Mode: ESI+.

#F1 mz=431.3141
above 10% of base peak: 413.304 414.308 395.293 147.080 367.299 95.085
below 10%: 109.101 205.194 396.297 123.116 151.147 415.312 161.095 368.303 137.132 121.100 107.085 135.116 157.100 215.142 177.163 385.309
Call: The ion is C27H43O4+. Class: Steroids and steroid derivatives. Estimated probability 0.98. tR 13.3 min.
Peak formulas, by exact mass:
  95.085 C7H11+
  109.101 C8H13+
  147.080 C10H11O+
  161.095 C11H13O+
  367.299 C26H39O+ (CH2O2 + H2O lost)
  395.293 C27H39O2+ (2 H2O lost)
  413.304 C27H41O3+ (H2O lost)

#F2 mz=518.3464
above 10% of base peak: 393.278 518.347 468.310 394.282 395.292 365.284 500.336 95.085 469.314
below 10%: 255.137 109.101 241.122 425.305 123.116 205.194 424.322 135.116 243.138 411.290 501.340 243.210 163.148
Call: Formula only (level 4): ion C30H48NO6+; adduct uncertain. tR 13.3 min.
Peak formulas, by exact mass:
  95.085 C7H11+
  109.101 C8H13+
  163.148 C12H19+
  241.122 C16H17O2+
  243.138 C16H19O2+
  243.210 C18H27+
  255.137 C17H19O2+
  365.284 C26H37O+
  393.278 C27H37O2+
  395.292 C27H39O2+
  411.290 C27H39O3+
  424.322 C28H42NO2+ (C2H6O4 lost)
  425.305 C28H41O3+ (C2H7NO3 lost)
  468.310 C29H42NO4+ (CH6O2 lost)
  500.336 C30H46NO5+ (H2O lost)
  518.347 C30H48NO6+ precursor

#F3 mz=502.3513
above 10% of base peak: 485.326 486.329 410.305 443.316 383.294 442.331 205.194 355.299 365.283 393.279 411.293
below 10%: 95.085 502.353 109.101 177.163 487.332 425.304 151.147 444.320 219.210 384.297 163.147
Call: The ion is C30H48NO5+. Estimated probability 0.99. tR 13.3 min.
Peak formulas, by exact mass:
  95.085 C7H11+
  109.101 C8H13+
  163.147 C12H19+
  177.163 C13H21+
  219.210 C16H27+
  355.299 C25H39O+
  365.283 C26H37O+
  383.294 C26H39O2+
  393.279 C27H37O2+
  410.305 C27H40NO2+ (C3H8O3 lost)
  425.304 C28H41O3+ (C2H7NO2 lost)
  442.331 C28H44NO3+ (C2H4O2 lost)
  443.316 C28H43O4+ (C2H5NO lost)
  485.326 C30H45O5+ (NH3 lost)
  502.353 C30H48NO5+ precursor

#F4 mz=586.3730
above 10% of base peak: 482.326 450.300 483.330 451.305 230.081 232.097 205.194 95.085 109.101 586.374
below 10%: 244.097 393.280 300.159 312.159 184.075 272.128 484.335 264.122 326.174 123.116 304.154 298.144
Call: The ion is C34H52NO7+. This ion alone may not settle the call. Estimated probability 0.90. tR 13.1 min.
Peak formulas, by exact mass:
  95.085 C7H11+
  109.101 C8H13+
  184.075 C12H10NO+
  230.081 C13H12NO3+
  232.097 C13H14NO3+
  244.097 C14H14NO3+
  264.122 C14H18NO4+
  272.128 C16H18NO3+
  298.144 C18H20NO3+
  300.159 C18H22NO3+
  304.154 C17H22NO4+
  312.159 C19H22NO3+
  326.174 C20H24NO3+
  393.280 C27H37O2+
  450.300 C29H40NO3+
  482.326 C30H44NO4+
  586.374 C34H52NO7+ precursor

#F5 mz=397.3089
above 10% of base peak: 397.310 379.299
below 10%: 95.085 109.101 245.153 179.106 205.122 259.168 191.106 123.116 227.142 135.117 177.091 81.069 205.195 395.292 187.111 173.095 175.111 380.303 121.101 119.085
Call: Tentative composition C27H41O2+. Estimated probability 0.85. tR 13.2 min.
Peak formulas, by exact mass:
  81.069 C6H9+
  95.085 C7H11+
  109.101 C8H13+
  119.085 C9H11+
  173.095 C12H13O+
  175.111 C12H15O+
  177.091 C11H13O2+
  179.106 C11H15O2+
  187.111 C13H15O+
  191.106 C12H15O2+
  205.122 C13H17O2+
  227.142 C16H19O+
  245.153 C16H21O2+
  259.168 C17H23O2+
  379.299 C27H39O+ (H2O lost)
  397.310 C27H41O2+ precursor

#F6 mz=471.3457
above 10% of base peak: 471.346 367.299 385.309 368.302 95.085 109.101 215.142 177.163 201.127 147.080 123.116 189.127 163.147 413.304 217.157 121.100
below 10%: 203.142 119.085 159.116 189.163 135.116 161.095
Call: The ion is C30H47O4+. Estimated probability 1.00. tR 13.3 min.
Peak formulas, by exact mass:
  95.085 C7H11+
  109.101 C8H13+
  119.085 C9H11+
  147.080 C10H11O+
  159.116 C12H15+
  161.095 C11H13O+
  163.147 C12H19+
  177.163 C13H21+
  189.127 C13H17O+
  189.163 C14H21+
  201.127 C14H17O+
  203.142 C14H19O+
  215.142 C15H19O+
  217.157 C15H21O+
  367.299 C26H39O+
  385.309 C26H41O2+ (C4H6O2 lost)
  413.304 C27H41O3+ (C3H6O lost)
  471.346 C30H47O4+ precursor

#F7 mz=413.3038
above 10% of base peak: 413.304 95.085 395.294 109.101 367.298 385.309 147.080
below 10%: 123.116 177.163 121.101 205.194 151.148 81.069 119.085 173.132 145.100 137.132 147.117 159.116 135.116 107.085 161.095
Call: The ion is C27H41O3+. Estimated probability 0.99. May be an in-source fragment of F1. tR 13.3 min.
Peak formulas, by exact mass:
  81.069 C6H9+
  95.085 C7H11+
  107.085 C8H11+
  109.101 C8H13+
  119.085 C9H11+
  145.100 C11H13+
  147.080 C10H11O+
  147.117 C11H15+
  159.116 C12H15+
  161.095 C11H13O+
  173.132 C13H17+
  177.163 C13H21+
  367.298 C26H39O+ (CH2O2 lost)
  385.309 C26H41O2+ (CO lost)
  395.294 C27H39O2+ (H2O lost)
  413.304 C27H41O3+ precursor

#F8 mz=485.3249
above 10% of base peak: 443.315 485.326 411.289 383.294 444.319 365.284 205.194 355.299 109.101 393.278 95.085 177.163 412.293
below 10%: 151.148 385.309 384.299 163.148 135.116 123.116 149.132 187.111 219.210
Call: Likely formula C30H44O5 ([M+H]+, ion C30H45O5+). Estimated probability 0.94. tR 13.3 min.
Peak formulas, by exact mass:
  95.085 C7H11+
  109.101 C8H13+
  149.132 C11H17+
  163.148 C12H19+
  177.163 C13H21+
  187.111 C13H15O+
  219.210 C16H27+
  355.299 C25H39O+
  365.284 C26H37O+
  383.294 C26H39O2+
  385.309 C26H41O2+
  393.278 C27H37O2+ (C3H8O3 lost)
  411.289 C27H39O3+ (C3H6O2 lost)
  443.315 C28H43O4+ (C2H2O lost)
  485.326 C30H45O5+ precursor

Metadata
Species: Mycale (sponge)
Setting: Solomon Islands
Extract: dichloromethane-methanol (1:1)
Material: frozen sponge tissue
Method: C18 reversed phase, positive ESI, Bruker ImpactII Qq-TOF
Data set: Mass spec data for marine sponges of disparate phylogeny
